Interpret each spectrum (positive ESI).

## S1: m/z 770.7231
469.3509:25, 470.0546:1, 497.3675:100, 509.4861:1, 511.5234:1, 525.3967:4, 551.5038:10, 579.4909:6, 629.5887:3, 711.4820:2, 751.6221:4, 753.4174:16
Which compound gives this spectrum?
No confident match or formula. RT 1633 s.

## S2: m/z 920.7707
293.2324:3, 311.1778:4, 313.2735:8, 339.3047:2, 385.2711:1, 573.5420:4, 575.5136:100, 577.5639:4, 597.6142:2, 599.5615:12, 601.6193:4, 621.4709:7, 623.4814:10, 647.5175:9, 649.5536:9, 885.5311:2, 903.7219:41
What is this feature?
Composition C59H102NO6+; not identified further. RT 1635 s.
Peaks:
599.5615 = C37H75O5+
573.5420 = C42H69+
313.2735 = C19H37O3+

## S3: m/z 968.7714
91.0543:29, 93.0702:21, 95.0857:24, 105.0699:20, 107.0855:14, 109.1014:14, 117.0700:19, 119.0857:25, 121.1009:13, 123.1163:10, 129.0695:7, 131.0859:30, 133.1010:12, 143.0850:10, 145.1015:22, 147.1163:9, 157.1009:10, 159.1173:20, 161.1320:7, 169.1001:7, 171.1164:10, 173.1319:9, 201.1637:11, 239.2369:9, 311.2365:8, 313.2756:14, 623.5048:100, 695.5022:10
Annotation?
[M+NH4]+ of TG 60:12, C63H98O6 (rule-based lipid annotation). RT 1606 s.
Peaks:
695.5022 = C47H67O4+
623.5048 = C41H67O4+
311.2365 = C22H31O+
239.2369 = C16H31O+
201.1637 = C15H21+
173.1319 = C13H17+
171.1164 = C13H15+
161.1320 = C12H17+
159.1173 = C12H15+
157.1009 = C12H13+
147.1163 = C11H15+
145.1015 = C11H13+
143.0850 = C11H11+
133.1010 = C10H13+
131.0859 = C10H11+
129.0695 = C10H9+
123.1163 = C9H15+
121.1009 = C9H13+
119.0857 = C9H11+
117.0700 = C9H9+
109.1014 = C8H13+
107.0855 = C8H11+
105.0699 = C8H9+
95.0857 = C7H11+
93.0702 = C7H9+
91.0543 = C7H7+

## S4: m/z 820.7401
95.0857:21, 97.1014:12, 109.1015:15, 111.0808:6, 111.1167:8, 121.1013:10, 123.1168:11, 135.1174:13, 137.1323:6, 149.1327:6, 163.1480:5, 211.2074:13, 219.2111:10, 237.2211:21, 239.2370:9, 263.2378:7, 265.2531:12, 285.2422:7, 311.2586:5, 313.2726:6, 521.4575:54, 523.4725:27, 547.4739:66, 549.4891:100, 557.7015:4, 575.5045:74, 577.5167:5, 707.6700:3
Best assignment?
[M+NH4]+ of TG 48:2, C51H94O6 (rule-based lipid annotation). RT 1646 s.
Peaks:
575.5045 = C37H67O4+
549.4891 = C35H65O4+
547.4739 = C35H63O4+
523.4725 = C33H63O4+
521.4575 = C33H61O4+
311.2586 = C19H35O3+
285.2422 = C17H33O3+
265.2531 = C18H33O+
263.2378 = C18H31O+
239.2370 = C16H31O+
237.2211 = C16H29O+
219.2111 = C16H27+
163.1480 = C12H19+
149.1327 = C11H17+
137.1323 = C10H17+
135.1174 = C10H15+
123.1168 = C9H15+
121.1013 = C9H13+
111.1167 = C8H15+
111.0808 = C7H11O+
109.1015 = C8H13+
97.1014 = C7H13+
95.0857 = C7H11+

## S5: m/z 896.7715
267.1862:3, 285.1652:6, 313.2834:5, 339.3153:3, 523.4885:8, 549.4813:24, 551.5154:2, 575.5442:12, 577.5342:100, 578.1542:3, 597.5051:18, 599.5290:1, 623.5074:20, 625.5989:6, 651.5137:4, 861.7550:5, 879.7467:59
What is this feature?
Likely formula C57H98O6 ([M+NH4]+, ion C57H102NO6+). RT 1646 s.
Peaks:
879.7467 = C57H99O6+ (NH3 lost)
577.5342 = C41H69O+
575.5442 = C41H69N+•
523.4885 = C37H63O+
285.1652 = C22H21+

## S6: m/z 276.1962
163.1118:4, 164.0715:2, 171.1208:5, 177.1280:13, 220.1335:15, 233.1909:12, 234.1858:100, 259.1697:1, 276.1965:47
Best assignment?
Composition C17H26NO2+; not identified further. RT 1622 s.
Peaks:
276.1965 = C17H26NO2+ precursor
234.1858 = C15H24NO+ (C2H2O lost)
233.1909 = C16H25O+ (HNCO lost)
220.1335 = C13H18NO2+ (C4H8 lost)
177.1280 = C12H17O+ (C5H9NO lost)

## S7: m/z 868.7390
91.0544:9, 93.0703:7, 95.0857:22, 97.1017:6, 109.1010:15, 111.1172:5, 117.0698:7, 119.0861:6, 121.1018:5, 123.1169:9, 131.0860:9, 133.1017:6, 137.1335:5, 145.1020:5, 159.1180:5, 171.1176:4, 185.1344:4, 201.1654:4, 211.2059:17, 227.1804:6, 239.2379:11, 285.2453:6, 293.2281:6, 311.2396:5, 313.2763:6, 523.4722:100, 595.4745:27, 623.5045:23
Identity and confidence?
Lipid: TG 52:6 (C55H94O6, [M+NH4]+). RT 1625 s.
Peaks:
623.5045 = C41H67O4+
595.4745 = C39H63O4+
523.4722 = C33H63O4+
293.2281 = C22H29+
239.2379 = C16H31O+
227.1804 = C17H23+
211.2059 = C14H27O+
171.1176 = C13H15+
159.1180 = C12H15+
145.1020 = C11H13+
137.1335 = C10H17+
133.1017 = C10H13+
131.0860 = C10H11+
123.1169 = C9H15+
121.1018 = C9H13+
119.0861 = C9H11+
117.0698 = C9H9+
111.1172 = C8H15+
109.1010 = C8H13+
97.1017 = C7H13+
95.0857 = C7H11+
93.0703 = C7H9+
91.0544 = C7H7+

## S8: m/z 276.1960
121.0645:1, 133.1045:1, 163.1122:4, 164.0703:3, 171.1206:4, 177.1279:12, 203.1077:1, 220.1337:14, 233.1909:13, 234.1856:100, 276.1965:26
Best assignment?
Composition C17H26NO2+; not identified further. RT 1604 s.
Peaks:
276.1965 = C17H26NO2+ precursor
234.1856 = C15H24NO+ (C2H2O lost)
233.1909 = C16H25O+ (HNCO lost)
220.1337 = C13H18NO2+ (C4H8 lost)
177.1279 = C12H17O+ (C5H9NO lost)
163.1122 = C11H15O+

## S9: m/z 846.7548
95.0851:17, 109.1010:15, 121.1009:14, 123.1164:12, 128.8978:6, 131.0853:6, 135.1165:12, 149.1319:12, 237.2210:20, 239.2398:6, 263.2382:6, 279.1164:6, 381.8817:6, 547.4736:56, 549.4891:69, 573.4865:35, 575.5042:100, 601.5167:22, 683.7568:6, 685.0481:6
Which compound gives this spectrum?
triacylglycerol; TG 50:3; C53H96O6; [M+NH4]+. RT 1648 s.
Peaks:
575.5042 = C37H67O4+
549.4891 = C35H65O4+
547.4736 = C35H63O4+
263.2382 = C18H31O+
237.2210 = C16H29O+
149.1319 = C11H17+
135.1165 = C10H15+
131.0853 = C10H11+
123.1164 = C9H15+
121.1009 = C9H13+
109.1010 = C8H13+
95.0851 = C7H11+

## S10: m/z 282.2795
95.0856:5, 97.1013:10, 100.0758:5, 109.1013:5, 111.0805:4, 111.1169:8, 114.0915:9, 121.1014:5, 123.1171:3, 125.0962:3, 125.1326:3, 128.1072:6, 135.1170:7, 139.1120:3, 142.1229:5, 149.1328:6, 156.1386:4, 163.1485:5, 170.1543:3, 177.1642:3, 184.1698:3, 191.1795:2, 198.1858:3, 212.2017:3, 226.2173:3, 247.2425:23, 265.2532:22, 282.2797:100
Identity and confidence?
Lipid FA 18:1 amide (C18H35NO, [M+H]+), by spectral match. RT 1608 s.
Peaks:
282.2797 = C18H36NO+ precursor
265.2532 = C18H33O+ (NH3 lost)
247.2425 = C18H31+ (H2O + NH3 lost)
226.2173 = C14H28NO+ (C4H8 lost)
212.2017 = C13H26NO+ (C5H10 lost)
198.1858 = C12H24NO+ (C6H12 lost)
184.1698 = C11H22NO+ (C7H14 lost)
170.1543 = C10H20NO+
156.1386 = C9H18NO+
149.1328 = C11H17+
142.1229 = C8H16NO+
139.1120 = C9H15O+
135.1170 = C10H15+
128.1072 = C7H14NO+
125.1326 = C9H17+
125.0962 = C8H13O+
123.1171 = C9H15+
121.1014 = C9H13+
114.0915 = C6H12NO+
111.1169 = C8H15+
111.0805 = C7H11O+
109.1013 = C8H13+
100.0758 = C5H10NO+
97.1013 = C7H13+
95.0856 = C7H11+

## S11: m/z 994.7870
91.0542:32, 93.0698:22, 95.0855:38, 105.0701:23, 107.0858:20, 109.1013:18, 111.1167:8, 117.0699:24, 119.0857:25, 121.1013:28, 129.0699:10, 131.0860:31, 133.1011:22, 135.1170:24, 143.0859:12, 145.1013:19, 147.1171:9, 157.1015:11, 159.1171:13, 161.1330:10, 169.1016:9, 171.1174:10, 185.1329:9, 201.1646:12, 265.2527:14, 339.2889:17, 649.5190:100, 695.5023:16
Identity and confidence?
[M+NH4]+ of TG 62:13, C65H100O6 (rule-based lipid annotation). RT 1605 s.
Peaks:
695.5023 = C47H67O4+
649.5190 = C43H69O4+
339.2889 = C21H39O3+
265.2527 = C18H33O+
201.1646 = C15H21+
185.1329 = C14H17+
171.1174 = C13H15+
169.1016 = C13H13+
161.1330 = C12H17+
159.1171 = C12H15+
157.1015 = C12H13+
147.1171 = C11H15+
145.1013 = C11H13+
143.0859 = C11H11+
135.1170 = C10H15+
133.1011 = C10H13+
131.0860 = C10H11+
129.0699 = C10H9+
121.1013 = C9H13+
119.0857 = C9H11+
117.0699 = C9H9+
111.1167 = C8H15+
109.1013 = C8H13+
107.0858 = C8H11+
105.0701 = C8H9+
95.0855 = C7H11+
93.0698 = C7H9+
91.0542 = C7H7+

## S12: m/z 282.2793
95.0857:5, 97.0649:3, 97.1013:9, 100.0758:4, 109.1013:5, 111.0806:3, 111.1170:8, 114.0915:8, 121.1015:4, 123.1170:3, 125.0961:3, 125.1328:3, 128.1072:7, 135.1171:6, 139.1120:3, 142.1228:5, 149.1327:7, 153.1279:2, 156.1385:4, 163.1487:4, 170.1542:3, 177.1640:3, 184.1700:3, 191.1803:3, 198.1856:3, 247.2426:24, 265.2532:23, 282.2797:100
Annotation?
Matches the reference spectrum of FA 18:1 amide: C18H35NO, ion [M+H]+. Double-bond position and branching are not determined. RT 1640 s.
Peaks:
282.2797 = C18H36NO+ precursor
265.2532 = C18H33O+ (NH3 lost)
247.2426 = C18H31+ (H2O + NH3 lost)
198.1856 = C12H24NO+ (C6H12 lost)
184.1700 = C11H22NO+ (C7H14 lost)
170.1542 = C10H20NO+
156.1385 = C9H18NO+
153.1279 = C10H17O+
149.1327 = C11H17+
142.1228 = C8H16NO+
139.1120 = C9H15O+
135.1171 = C10H15+
128.1072 = C7H14NO+
125.1328 = C9H17+
125.0961 = C8H13O+
123.1170 = C9H15+
121.1015 = C9H13+
114.0915 = C6H12NO+
111.1170 = C8H15+
111.0806 = C7H11O+
109.1013 = C8H13+
100.0758 = C5H10NO+
97.1013 = C7H13+
97.0649 = C6H9O+
95.0857 = C7H11+

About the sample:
Organism: Homo sapiens
Acquired on: LTQ Orbitrap Velos
Preparation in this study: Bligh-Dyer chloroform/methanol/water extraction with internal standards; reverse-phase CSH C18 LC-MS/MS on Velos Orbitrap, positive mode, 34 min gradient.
Treatment: SARS-CoV-2 infection (USA-WA1/2020)
Material: cells
Strain: HEK293T-ACE2
Project: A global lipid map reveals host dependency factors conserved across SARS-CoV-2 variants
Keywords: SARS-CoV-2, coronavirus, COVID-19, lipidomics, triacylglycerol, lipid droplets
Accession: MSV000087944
